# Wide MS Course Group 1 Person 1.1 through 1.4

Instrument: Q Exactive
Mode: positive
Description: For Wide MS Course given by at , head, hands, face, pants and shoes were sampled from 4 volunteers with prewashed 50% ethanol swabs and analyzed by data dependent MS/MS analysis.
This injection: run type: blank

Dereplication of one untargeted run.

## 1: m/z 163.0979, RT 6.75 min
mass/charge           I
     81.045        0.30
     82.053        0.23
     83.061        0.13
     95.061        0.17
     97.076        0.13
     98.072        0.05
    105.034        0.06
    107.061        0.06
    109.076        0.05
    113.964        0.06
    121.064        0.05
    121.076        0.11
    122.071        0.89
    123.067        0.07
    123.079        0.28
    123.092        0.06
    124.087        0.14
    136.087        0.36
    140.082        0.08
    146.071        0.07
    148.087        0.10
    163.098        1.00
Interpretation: Composition C8H11N4+; not identified further. Confidence 1.00.
Annotated peaks: 163.098: C8H11N4+ (precursor); 146.071: C8H8N3+ loss of NH3; 136.087: C7H10N3+ loss of HCN; 124.087: C6H10N3+ loss of C2HN; 123.092: C7H11N2+ loss of CN2; 123.079: C6H9N3+•; 123.067: C5H7N4+ loss of C3H4; 122.071: C6H8N3+ loss of C2H3N; 121.076: C7H9N2+ loss of CH2N2; 109.076: C6H9N2+ loss of C2H2N2; 107.061: C6H7N2+ loss of C2H4N2; 98.072: C4H8N3+ loss of C4H3N; 97.076: C5H9N2+ loss of C3H2N2; 95.061: C5H7N2+ loss of C3H4N2; 83.061: C4H7N2+ loss of C4H4N2; 81.045: C4H5N2+ loss of C4H6N2

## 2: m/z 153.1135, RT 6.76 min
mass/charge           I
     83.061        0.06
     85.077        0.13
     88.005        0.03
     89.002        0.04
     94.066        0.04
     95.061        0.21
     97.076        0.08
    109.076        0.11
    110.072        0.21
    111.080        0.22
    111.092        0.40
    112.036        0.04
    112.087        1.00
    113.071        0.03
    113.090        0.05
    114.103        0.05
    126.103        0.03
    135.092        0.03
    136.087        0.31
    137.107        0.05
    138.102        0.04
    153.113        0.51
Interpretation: Composition C7H13N4+; not identified further. Confidence 1.00.
Annotated peaks: 153.113: C7H13N4+ (precursor); 136.087: C7H10N3+ loss of NH3; 114.103: C5H12N3+ loss of C2HN; 112.087: C5H10N3+ loss of C2H3N; 111.092: C6H11N2+ loss of CH2N2; 110.072: C5H8N3+ loss of C2H5N; 109.076: C6H9N2+ loss of CH4N2; 97.076: C5H9N2+ loss of C2H4N2; 95.061: C5H7N2+ loss of C2H6N2; 85.077: C4H9N2+ loss of C3H4N2; 83.061: C4H7N2+ loss of C3H6N2

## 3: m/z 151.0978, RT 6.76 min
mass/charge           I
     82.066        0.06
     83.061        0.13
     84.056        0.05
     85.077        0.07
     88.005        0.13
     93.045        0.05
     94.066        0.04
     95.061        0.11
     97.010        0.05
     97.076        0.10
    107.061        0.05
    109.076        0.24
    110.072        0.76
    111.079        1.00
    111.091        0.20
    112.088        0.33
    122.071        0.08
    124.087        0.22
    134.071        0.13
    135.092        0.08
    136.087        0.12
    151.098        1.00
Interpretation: Composition C7H11N4+; not identified further. Possibly formed in the source. Confidence 0.99.
Annotated peaks: 151.098: C7H11N4+ (precursor); 134.071: C7H8N3+ loss of NH3; 124.087: C6H10N3+ loss of HCN; 122.071: C6H8N3+ loss of CH3N; 112.088: C5H10N3+ loss of C2HN; 111.091: C6H11N2+ loss of CN2; 110.072: C5H8N3+ loss of C2H3N; 109.076: C6H9N2+ loss of CH2N2; 107.061: C6H7N2+ loss of CH4N2; 97.076: C5H9N2+ loss of C2H2N2; 95.061: C5H7N2+ loss of C2H4N2; 93.045: C5H5N2+ loss of C2H6N2; 85.077: C4H9N2+ loss of C3H2N2; 84.056: C3H6N3+ loss of C4H5N; 83.061: C4H7N2+ loss of C3H4N2; 82.066: C5H8N+ loss of C2H3N3

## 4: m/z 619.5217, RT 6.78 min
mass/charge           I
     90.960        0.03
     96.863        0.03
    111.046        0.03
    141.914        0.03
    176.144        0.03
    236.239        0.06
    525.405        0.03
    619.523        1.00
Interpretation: No annotation.

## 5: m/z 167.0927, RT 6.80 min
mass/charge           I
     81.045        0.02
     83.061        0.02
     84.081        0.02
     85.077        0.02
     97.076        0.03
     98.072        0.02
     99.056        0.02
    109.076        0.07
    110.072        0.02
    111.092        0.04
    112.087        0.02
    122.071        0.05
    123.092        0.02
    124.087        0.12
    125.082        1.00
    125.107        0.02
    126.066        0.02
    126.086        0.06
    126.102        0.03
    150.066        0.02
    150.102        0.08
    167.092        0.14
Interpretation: Ion C7H11N4O+, likely [M+H]+ of C7H10N4O; structure open. Class: Organonitrogen compounds. Confidence 0.95.
Annotated peaks: 167.092: C7H11N4O+ (precursor); 125.082: C5H9N4+ loss of C2H2O; 124.087: C6H10N3+ loss of HNCO; 122.071: C6H8N3+ loss of CH3NO; 111.092: C6H11N2+ loss of CN2O; 109.076: C6H9N2+ loss of CH2N2O
Possible structures for C7H10N4O [M+H]+ (probability): CC(=O)Nc1nc(C)nc(C)n1 (in silico): 6%; CC(=O)Nc1nnc(C)c(C)n1 (in silico): 5%; N-[6-(methylamino)pyrimidin-4-yl]acetamide, CNc1cc(NC(C)=O)ncn1: 4%; none of these: 85%

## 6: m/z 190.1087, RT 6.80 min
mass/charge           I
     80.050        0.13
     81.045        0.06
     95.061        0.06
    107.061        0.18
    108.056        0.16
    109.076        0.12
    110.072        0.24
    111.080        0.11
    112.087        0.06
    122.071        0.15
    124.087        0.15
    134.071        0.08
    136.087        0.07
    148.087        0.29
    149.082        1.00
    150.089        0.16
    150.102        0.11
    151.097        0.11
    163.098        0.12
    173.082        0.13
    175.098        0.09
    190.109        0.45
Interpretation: Composition C9H12N5+; not identified further. Confidence 0.97.
Annotated peaks: 190.109: C9H12N5+ (precursor); 173.082: C9H9N4+ loss of NH3; 163.098: C8H11N4+ loss of HCN; 151.097: C7H11N4+ loss of C2HN; 150.102: C8H12N3+ loss of CN2; 149.082: C7H9N4+ loss of C2H3N; 148.087: C8H10N3+ loss of CH2N2; 136.087: C7H10N3+ loss of C2H2N2; 134.071: C7H8N3+ loss of C2H4N2; 124.087: C6H10N3+ loss of C3H2N2; 122.071: C6H8N3+ loss of C3H4N2; 112.087: C5H10N3+ loss of C4H2N2; 110.072: C5H8N3+ loss of C4H4N2; 109.076: C6H9N2+ loss of C3H3N3; 108.056: C5H6N3+ loss of C4H6N2; 107.061: C6H7N2+ loss of C3H5N3; 95.061: C5H7N2+ loss of C4H5N3; 81.045: C4H5N2+ loss of C5H7N3; 80.050: C5H6N+ loss of C4H6N4

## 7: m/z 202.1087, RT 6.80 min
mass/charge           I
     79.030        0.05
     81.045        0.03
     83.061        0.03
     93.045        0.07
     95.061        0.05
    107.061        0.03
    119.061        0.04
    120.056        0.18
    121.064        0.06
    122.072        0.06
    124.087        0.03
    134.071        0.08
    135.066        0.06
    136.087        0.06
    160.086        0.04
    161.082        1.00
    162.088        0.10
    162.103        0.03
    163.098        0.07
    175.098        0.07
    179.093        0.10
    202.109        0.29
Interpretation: Composition C10H12N5+; not identified further. Confidence 0.99.
Annotated peaks: 202.109: C10H12N5+ (precursor); 175.098: C9H11N4+ loss of HCN; 163.098: C8H11N4+ loss of C2HN; 161.082: C8H9N4+ loss of C2H3N; 136.087: C7H10N3+ loss of C3H2N2; 135.066: C6H7N4+ loss of C4H5N; 134.071: C7H8N3+ loss of C3H4N2; 122.072: C6H8N3+ loss of C4H4N2; 120.056: C6H6N3+ loss of C4H6N2; 95.061: C5H7N2+ loss of C5H5N3; 93.045: C5H5N2+ loss of C5H7N3; 79.030: C4H3N2+ loss of C6H9N3

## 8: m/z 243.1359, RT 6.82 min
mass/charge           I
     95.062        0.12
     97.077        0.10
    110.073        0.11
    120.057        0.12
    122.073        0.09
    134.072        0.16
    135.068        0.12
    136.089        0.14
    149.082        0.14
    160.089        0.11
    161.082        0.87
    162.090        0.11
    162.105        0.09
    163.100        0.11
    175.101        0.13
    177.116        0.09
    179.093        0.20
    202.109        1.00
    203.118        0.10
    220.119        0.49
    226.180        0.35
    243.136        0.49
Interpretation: Composition C12H15N6+; not identified further. Another ion of the same compound would help confirm this. Confidence 0.95.
Annotated peaks: 243.136: C12H15N6+ (precursor); 202.109: C10H12N5+ loss of C2H3N; 162.090: C8H10N4+•; 161.082: C8H9N4+ loss of C4H6N2; 149.082: C7H9N4+ loss of C5H6N2; 134.072: C7H8N3+ loss of C5H7N3

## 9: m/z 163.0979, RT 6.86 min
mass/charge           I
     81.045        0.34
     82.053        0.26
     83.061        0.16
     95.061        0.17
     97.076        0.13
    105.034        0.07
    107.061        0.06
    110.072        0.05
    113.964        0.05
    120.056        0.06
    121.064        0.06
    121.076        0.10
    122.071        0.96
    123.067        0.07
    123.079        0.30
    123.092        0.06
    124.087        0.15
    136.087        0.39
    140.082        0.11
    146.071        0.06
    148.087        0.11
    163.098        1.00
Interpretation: Composition C8H11N4+; not identified further. Confidence 1.00.
Annotated peaks: 163.098: C8H11N4+ (precursor); 146.071: C8H8N3+ loss of NH3; 136.087: C7H10N3+ loss of HCN; 124.087: C6H10N3+ loss of C2HN; 123.092: C7H11N2+ loss of CN2; 123.079: C6H9N3+•; 123.067: C5H7N4+ loss of C3H4; 122.071: C6H8N3+ loss of C2H3N; 121.076: C7H9N2+ loss of CH2N2; 120.056: C6H6N3+ loss of C2H5N; 110.072: C5H8N3+ loss of C3H3N; 107.061: C6H7N2+ loss of C2H4N2; 97.076: C5H9N2+ loss of C3H2N2; 95.061: C5H7N2+ loss of C3H4N2; 83.061: C4H7N2+ loss of C4H4N2; 81.045: C4H5N2+ loss of C4H6N2

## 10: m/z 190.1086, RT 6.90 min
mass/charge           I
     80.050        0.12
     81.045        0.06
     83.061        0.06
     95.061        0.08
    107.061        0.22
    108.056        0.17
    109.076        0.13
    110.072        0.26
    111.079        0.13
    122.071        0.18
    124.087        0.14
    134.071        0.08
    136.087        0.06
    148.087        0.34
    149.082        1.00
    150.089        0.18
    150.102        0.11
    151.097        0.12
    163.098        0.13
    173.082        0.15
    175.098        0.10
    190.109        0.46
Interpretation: Composition C9H12N5+; not identified further. Confidence 0.97.
Annotated peaks: 190.109: C9H12N5+ (precursor); 173.082: C9H9N4+ loss of NH3; 163.098: C8H11N4+ loss of HCN; 151.097: C7H11N4+ loss of C2HN; 150.102: C8H12N3+ loss of CN2; 149.082: C7H9N4+ loss of C2H3N; 148.087: C8H10N3+ loss of CH2N2; 136.087: C7H10N3+ loss of C2H2N2; 134.071: C7H8N3+ loss of C2H4N2; 124.087: C6H10N3+ loss of C3H2N2; 122.071: C6H8N3+ loss of C3H4N2; 110.072: C5H8N3+ loss of C4H4N2; 109.076: C6H9N2+ loss of C3H3N3; 108.056: C5H6N3+ loss of C4H6N2; 107.061: C6H7N2+ loss of C3H5N3; 95.061: C5H7N2+ loss of C4H5N3; 83.061: C4H7N2+ loss of C5H5N3; 81.045: C4H5N2+ loss of C5H7N3; 80.050: C5H6N+ loss of C4H6N4

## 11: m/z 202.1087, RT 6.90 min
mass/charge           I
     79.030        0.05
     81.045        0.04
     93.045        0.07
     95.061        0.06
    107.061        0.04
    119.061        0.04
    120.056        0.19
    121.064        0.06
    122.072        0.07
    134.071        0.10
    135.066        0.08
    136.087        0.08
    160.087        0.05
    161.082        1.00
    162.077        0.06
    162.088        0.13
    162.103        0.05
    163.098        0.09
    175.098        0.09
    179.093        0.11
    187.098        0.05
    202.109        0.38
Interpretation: Composition C10H12N5+; not identified further. Confidence 0.99.
Annotated peaks: 202.109: C10H12N5+ (precursor); 175.098: C9H11N4+ loss of HCN; 163.098: C8H11N4+ loss of C2HN; 162.103: C9H12N3+ loss of CN2; 162.077: C7H8N5+ loss of C3H4; 161.082: C8H9N4+ loss of C2H3N; 160.087: C9H10N3+ loss of CH2N2; 136.087: C7H10N3+ loss of C3H2N2; 135.066: C6H7N4+ loss of C4H5N; 134.071: C7H8N3+ loss of C3H4N2; 122.072: C6H8N3+ loss of C4H4N2; 120.056: C6H6N3+ loss of C4H6N2; 119.061: C7H7N2+ loss of C3H5N3; 95.061: C5H7N2+ loss of C5H5N3; 93.045: C5H5N2+ loss of C5H7N3; 81.045: C4H5N2+ loss of C6H7N3; 79.030: C4H3N2+ loss of C6H9N3

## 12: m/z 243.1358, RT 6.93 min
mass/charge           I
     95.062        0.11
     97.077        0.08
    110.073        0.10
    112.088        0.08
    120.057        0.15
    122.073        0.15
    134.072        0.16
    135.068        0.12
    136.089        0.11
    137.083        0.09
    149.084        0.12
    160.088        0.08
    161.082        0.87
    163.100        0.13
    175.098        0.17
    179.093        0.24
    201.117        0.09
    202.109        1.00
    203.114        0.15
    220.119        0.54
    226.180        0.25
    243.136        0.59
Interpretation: Composition C12H15N6+; not identified further. Another ion of the same compound would help confirm this. Confidence 0.96.
Annotated peaks: 243.136: C12H15N6+ (precursor); 202.109: C10H12N5+ loss of C2H3N; 175.098: C9H11N4+ loss of C3H4N2; 161.082: C8H9N4+ loss of C4H6N2; 160.088: C9H10N3+ loss of C3H5N3; 137.083: C6H9N4+ loss of C6H6N2; 134.072: C7H8N3+ loss of C5H7N3; 112.088: C5H10N3+ loss of C7H5N3; 97.077: C5H9N2+ loss of C7H6N4

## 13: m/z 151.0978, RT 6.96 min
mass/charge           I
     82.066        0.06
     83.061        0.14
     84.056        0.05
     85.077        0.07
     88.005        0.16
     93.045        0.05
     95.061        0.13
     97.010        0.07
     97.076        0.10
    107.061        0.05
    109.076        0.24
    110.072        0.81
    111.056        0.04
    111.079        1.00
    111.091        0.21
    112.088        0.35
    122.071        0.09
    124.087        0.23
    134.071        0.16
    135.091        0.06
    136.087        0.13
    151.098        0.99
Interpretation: Composition C7H11N4+; not identified further. Possibly formed in the source. Confidence 0.99.
Annotated peaks: 151.098: C7H11N4+ (precursor); 134.071: C7H8N3+ loss of NH3; 124.087: C6H10N3+ loss of HCN; 122.071: C6H8N3+ loss of CH3N; 112.088: C5H10N3+ loss of C2HN; 111.091: C6H11N2+ loss of CN2; 110.072: C5H8N3+ loss of C2H3N; 109.076: C6H9N2+ loss of CH2N2; 107.061: C6H7N2+ loss of CH4N2; 97.076: C5H9N2+ loss of C2H2N2; 95.061: C5H7N2+ loss of C2H4N2; 93.045: C5H5N2+ loss of C2H6N2; 85.077: C4H9N2+ loss of C3H2N2; 84.056: C3H6N3+ loss of C4H5N; 83.061: C4H7N2+ loss of C3H4N2; 82.066: C5H8N+ loss of C2H3N3

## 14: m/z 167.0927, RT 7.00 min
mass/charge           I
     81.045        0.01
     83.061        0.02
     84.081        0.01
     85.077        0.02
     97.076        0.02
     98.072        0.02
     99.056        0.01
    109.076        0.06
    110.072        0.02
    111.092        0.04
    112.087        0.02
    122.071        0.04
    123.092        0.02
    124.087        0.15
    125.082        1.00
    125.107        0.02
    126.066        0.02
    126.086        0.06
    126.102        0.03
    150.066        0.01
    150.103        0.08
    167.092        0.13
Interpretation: Ion C7H11N4O+, likely [M+H]+ of C7H10N4O; structure open. Class: Organonitrogen compounds. Confidence 0.95.
Annotated peaks: 167.092: C7H11N4O+ (precursor); 125.082: C5H9N4+ loss of C2H2O; 124.087: C6H10N3+ loss of HNCO; 109.076: C6H9N2+ loss of CH2N2O
Possible structures for C7H10N4O [M+H]+ (probability): CC(=O)Nc1nc(C)nc(C)n1 (in silico): 6%; CC(=O)Nc1nnc(C)c(C)n1 (in silico): 5%; N-[6-(methylamino)pyrimidin-4-yl]acetamide, CNc1cc(NC(C)=O)ncn1: 4%; none of these: 85%

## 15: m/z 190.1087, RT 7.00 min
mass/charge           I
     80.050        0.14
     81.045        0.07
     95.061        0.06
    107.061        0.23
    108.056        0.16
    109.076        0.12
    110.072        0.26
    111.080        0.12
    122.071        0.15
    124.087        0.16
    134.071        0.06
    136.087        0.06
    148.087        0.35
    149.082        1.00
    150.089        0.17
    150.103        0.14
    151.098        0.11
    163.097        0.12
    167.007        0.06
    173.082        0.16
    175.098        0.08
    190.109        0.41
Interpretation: Composition C9H12N5+; not identified further. Confidence 0.97.
Annotated peaks: 190.109: C9H12N5+ (precursor); 173.082: C9H9N4+ loss of NH3; 163.097: C8H11N4+ loss of HCN; 151.098: C7H11N4+ loss of C2HN; 150.103: C8H12N3+ loss of CN2; 149.082: C7H9N4+ loss of C2H3N; 148.087: C8H10N3+ loss of CH2N2; 136.087: C7H10N3+ loss of C2H2N2; 134.071: C7H8N3+ loss of C2H4N2; 124.087: C6H10N3+ loss of C3H2N2; 122.071: C6H8N3+ loss of C3H4N2; 110.072: C5H8N3+ loss of C4H4N2; 109.076: C6H9N2+ loss of C3H3N3; 108.056: C5H6N3+ loss of C4H6N2; 107.061: C6H7N2+ loss of C3H5N3; 95.061: C5H7N2+ loss of C4H5N3; 81.045: C4H5N2+ loss of C5H7N3; 80.050: C5H6N+ loss of C4H6N4

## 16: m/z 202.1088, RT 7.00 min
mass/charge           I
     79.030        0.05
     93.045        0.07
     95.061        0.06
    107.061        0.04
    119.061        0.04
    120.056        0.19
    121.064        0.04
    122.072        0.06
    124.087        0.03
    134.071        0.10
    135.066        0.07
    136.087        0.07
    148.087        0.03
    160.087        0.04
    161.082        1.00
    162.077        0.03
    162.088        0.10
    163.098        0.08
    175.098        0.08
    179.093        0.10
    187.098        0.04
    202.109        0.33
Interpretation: Composition C10H12N5+; not identified further. Confidence 0.99.
Annotated peaks: 202.109: C10H12N5+ (precursor); 175.098: C9H11N4+ loss of HCN; 163.098: C8H11N4+ loss of C2HN; 161.082: C8H9N4+ loss of C2H3N; 160.087: C9H10N3+ loss of CH2N2; 136.087: C7H10N3+ loss of C3H2N2; 135.066: C6H7N4+ loss of C4H5N; 134.071: C7H8N3+ loss of C3H4N2; 122.072: C6H8N3+ loss of C4H4N2; 120.056: C6H6N3+ loss of C4H6N2; 119.061: C7H7N2+ loss of C3H5N3; 95.061: C5H7N2+ loss of C5H5N3; 93.045: C5H5N2+ loss of C5H7N3; 79.030: C4H3N2+ loss of C6H9N3

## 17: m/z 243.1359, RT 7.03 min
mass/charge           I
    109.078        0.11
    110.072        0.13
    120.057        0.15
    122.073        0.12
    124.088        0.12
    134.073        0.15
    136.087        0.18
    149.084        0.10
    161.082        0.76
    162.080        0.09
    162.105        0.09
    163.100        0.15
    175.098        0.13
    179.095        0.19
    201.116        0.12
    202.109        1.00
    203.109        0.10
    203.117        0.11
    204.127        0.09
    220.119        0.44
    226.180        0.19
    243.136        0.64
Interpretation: Composition C12H15N6+; not identified further. Another ion of the same compound would help confirm this. Confidence 0.95.
Annotated peaks: 243.136: C12H15N6+ (precursor); 203.117: C10H13N5+•; 202.109: C10H12N5+ loss of C2H3N; 175.098: C9H11N4+ loss of C3H4N2; 161.082: C8H9N4+ loss of C4H6N2; 136.087: C7H10N3+ loss of C5H5N3; 134.073: C7H8N3+ loss of C5H7N3; 122.073: C6H8N3+ loss of C6H7N3; 110.072: C5H8N3+ loss of C7H7N3

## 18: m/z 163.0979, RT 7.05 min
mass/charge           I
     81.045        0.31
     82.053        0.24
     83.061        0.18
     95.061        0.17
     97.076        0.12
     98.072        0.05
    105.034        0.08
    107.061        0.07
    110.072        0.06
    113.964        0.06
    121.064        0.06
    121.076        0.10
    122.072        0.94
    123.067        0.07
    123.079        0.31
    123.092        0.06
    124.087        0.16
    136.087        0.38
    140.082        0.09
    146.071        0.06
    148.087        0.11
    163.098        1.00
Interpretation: Composition C8H11N4+; not identified further. Confidence 1.00.
Annotated peaks: 163.098: C8H11N4+ (precursor); 146.071: C8H8N3+ loss of NH3; 136.087: C7H10N3+ loss of HCN; 124.087: C6H10N3+ loss of C2HN; 123.092: C7H11N2+ loss of CN2; 123.079: C6H9N3+•; 123.067: C5H7N4+ loss of C3H4; 122.072: C6H8N3+ loss of C2H3N; 121.076: C7H9N2+ loss of CH2N2; 110.072: C5H8N3+ loss of C3H3N; 107.061: C6H7N2+ loss of C2H4N2; 98.072: C4H8N3+ loss of C4H3N; 97.076: C5H9N2+ loss of C3H2N2; 95.061: C5H7N2+ loss of C3H4N2; 83.061: C4H7N2+ loss of C4H4N2; 81.045: C4H5N2+ loss of C4H6N2

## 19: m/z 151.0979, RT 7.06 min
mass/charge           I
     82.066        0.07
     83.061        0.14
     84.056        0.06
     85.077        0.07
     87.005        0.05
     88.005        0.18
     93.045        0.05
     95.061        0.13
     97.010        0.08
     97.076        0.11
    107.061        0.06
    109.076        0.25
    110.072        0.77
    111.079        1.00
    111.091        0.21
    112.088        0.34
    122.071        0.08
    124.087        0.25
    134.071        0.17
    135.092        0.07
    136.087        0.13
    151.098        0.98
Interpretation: Composition C7H11N4+; not identified further. Possibly formed in the source. Confidence 0.99.
Annotated peaks: 151.098: C7H11N4+ (precursor); 134.071: C7H8N3+ loss of NH3; 124.087: C6H10N3+ loss of HCN; 122.071: C6H8N3+ loss of CH3N; 112.088: C5H10N3+ loss of C2HN; 111.091: C6H11N2+ loss of CN2; 110.072: C5H8N3+ loss of C2H3N; 109.076: C6H9N2+ loss of CH2N2; 107.061: C6H7N2+ loss of CH4N2; 97.076: C5H9N2+ loss of C2H2N2; 95.061: C5H7N2+ loss of C2H4N2; 93.045: C5H5N2+ loss of C2H6N2; 85.077: C4H9N2+ loss of C3H2N2; 84.056: C3H6N3+ loss of C4H5N; 83.061: C4H7N2+ loss of C3H4N2; 82.066: C5H8N+ loss of C2H3N3

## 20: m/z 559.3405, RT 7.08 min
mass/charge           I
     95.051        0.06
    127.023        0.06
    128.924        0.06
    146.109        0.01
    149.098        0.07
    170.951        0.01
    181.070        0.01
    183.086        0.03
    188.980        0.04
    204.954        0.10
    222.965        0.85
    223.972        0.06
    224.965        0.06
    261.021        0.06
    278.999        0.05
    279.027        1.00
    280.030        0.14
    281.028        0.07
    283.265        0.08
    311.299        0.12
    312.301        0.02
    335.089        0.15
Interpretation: Unassigned.

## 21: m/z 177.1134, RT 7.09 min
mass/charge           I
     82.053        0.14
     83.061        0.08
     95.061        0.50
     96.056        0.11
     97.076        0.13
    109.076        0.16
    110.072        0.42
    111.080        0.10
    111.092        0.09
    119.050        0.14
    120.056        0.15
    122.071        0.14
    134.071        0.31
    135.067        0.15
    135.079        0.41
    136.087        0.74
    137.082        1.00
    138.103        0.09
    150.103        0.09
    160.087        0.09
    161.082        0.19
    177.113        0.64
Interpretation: Composition C9H13N4+; not identified further. Confidence 0.99.
Annotated peaks: 177.113: C9H13N4+ (precursor); 161.082: C8H9N4+ loss of CH4; 160.087: C9H10N3+ loss of NH3; 150.103: C8H12N3+ loss of HCN; 138.103: C7H12N3+ loss of C2HN; 137.082: C6H9N4+ loss of C3H4; 136.087: C7H10N3+ loss of C2H3N; 135.079: C7H9N3+•; 135.067: C6H7N4+ loss of C3H6; 134.071: C7H8N3+ loss of C2H5N; 122.071: C6H8N3+ loss of C3H5N; 120.056: C6H6N3+ loss of C3H7N; 111.092: C6H11N2+ loss of C3H2N2; 110.072: C5H8N3+ loss of C4H5N; 109.076: C6H9N2+ loss of C3H4N2; 97.076: C5H9N2+ loss of C4H4N2; 96.056: C4H6N3+ loss of C5H7N; 95.061: C5H7N2+ loss of C4H6N2; 83.061: C4H7N2+ loss of C5H6N2

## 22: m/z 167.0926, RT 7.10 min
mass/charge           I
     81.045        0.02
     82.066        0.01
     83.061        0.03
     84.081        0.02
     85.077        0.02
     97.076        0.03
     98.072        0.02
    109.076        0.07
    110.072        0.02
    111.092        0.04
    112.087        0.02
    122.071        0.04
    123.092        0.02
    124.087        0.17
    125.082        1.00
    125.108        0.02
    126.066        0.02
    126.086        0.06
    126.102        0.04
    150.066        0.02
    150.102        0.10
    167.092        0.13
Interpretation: Ion C7H11N4O+, likely [M+H]+ of C7H10N4O; structure open. Class: Organonitrogen compounds. Confidence 0.95.
Annotated peaks: 167.092: C7H11N4O+ (precursor); 125.082: C5H9N4+ loss of C2H2O; 124.087: C6H10N3+ loss of HNCO; 122.071: C6H8N3+ loss of CH3NO; 111.092: C6H11N2+ loss of CN2O; 109.076: C6H9N2+ loss of CH2N2O
Possible structures for C7H10N4O [M+H]+ (probability): CC(=O)Nc1nc(C)nc(C)n1 (in silico): 6%; CC(=O)Nc1nnc(C)c(C)n1 (in silico): 5%; N-[6-(methylamino)pyrimidin-4-yl]acetamide, CNc1cc(NC(C)=O)ncn1: 4%; none of these: 85%

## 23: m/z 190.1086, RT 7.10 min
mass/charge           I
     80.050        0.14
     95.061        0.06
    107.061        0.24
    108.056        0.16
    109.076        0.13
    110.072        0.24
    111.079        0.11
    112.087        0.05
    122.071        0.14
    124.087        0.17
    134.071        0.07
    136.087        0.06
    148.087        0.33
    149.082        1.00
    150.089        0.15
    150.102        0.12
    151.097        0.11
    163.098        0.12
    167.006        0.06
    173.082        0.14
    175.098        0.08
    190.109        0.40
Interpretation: Composition C9H12N5+; not identified further. Confidence 0.97.
Annotated peaks: 190.109: C9H12N5+ (precursor); 173.082: C9H9N4+ loss of NH3; 163.098: C8H11N4+ loss of HCN; 150.102: C8H12N3+ loss of CN2; 149.082: C7H9N4+ loss of C2H3N; 148.087: C8H10N3+ loss of CH2N2; 136.087: C7H10N3+ loss of C2H2N2; 134.071: C7H8N3+ loss of C2H4N2; 124.087: C6H10N3+ loss of C3H2N2; 122.071: C6H8N3+ loss of C3H4N2; 112.087: C5H10N3+ loss of C4H2N2; 110.072: C5H8N3+ loss of C4H4N2; 109.076: C6H9N2+ loss of C3H3N3; 108.056: C5H6N3+ loss of C4H6N2; 107.061: C6H7N2+ loss of C3H5N3; 95.061: C5H7N2+ loss of C4H5N3; 80.050: C5H6N+ loss of C4H6N4

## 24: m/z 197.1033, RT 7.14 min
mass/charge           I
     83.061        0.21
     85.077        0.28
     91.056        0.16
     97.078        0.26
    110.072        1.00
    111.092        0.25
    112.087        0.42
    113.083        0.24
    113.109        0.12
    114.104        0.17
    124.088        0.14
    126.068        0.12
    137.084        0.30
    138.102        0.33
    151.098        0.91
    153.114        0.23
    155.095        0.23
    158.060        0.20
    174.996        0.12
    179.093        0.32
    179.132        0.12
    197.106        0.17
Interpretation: Ion C8H13N4O2+, likely [M+H]+ of C8H12N4O2; structure open. Confidence 0.83.
Annotated peaks: 179.093: C8H11N4O+ loss of H2O; 153.114: C7H13N4+ loss of CO2; 151.098: C7H11N4+ loss of CH2O2; 138.102: C7H12N3+ loss of CHNO2; 113.083: C4H9N4+ loss of C4H4O2; 112.087: C5H10N3+ loss of C3H3NO2; 111.092: C6H11N2+ loss of C2H2N2O2; 110.072: C5H8N3+ loss of C3H5NO2; 85.077: C4H9N2+ loss of C4H4N2O2; 83.061: C4H7N2+ loss of C4H6N2O2
Possible structures for C8H12N4O2 [M+H]+ (probability): 2-acetamido-3-(1H-imidazol-5-yl)propanamide, CC(=O)NC(Cc1cnc[nH]1)C(N)=O: 9%; N-acetyl-2-amino-3-(1H-imidazol-5-yl)propanamide, CC(=O)NC(=O)C(N)Cc1cnc[nH]1: 6%; CC(=N)NC(Cc1cnc[nH]1)C(=O)O (in silico): 3%; none of these: 82%

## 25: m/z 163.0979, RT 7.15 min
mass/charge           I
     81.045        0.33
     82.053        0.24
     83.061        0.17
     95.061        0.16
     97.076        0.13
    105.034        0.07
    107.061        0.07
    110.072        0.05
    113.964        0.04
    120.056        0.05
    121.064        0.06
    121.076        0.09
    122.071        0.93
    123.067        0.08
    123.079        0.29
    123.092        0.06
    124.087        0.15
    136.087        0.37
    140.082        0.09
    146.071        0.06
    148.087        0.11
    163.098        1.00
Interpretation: Composition C8H11N4+; not identified further. Confidence 1.00.
Annotated peaks: 163.098: C8H11N4+ (precursor); 146.071: C8H8N3+ loss of NH3; 136.087: C7H10N3+ loss of HCN; 124.087: C6H10N3+ loss of C2HN; 123.092: C7H11N2+ loss of CN2; 123.079: C6H9N3+•; 123.067: C5H7N4+ loss of C3H4; 122.071: C6H8N3+ loss of C2H3N; 121.076: C7H9N2+ loss of CH2N2; 120.056: C6H6N3+ loss of C2H5N; 110.072: C5H8N3+ loss of C3H3N; 107.061: C6H7N2+ loss of C2H4N2; 97.076: C5H9N2+ loss of C3H2N2; 95.061: C5H7N2+ loss of C3H4N2; 83.061: C4H7N2+ loss of C4H4N2; 81.045: C4H5N2+ loss of C4H6N2
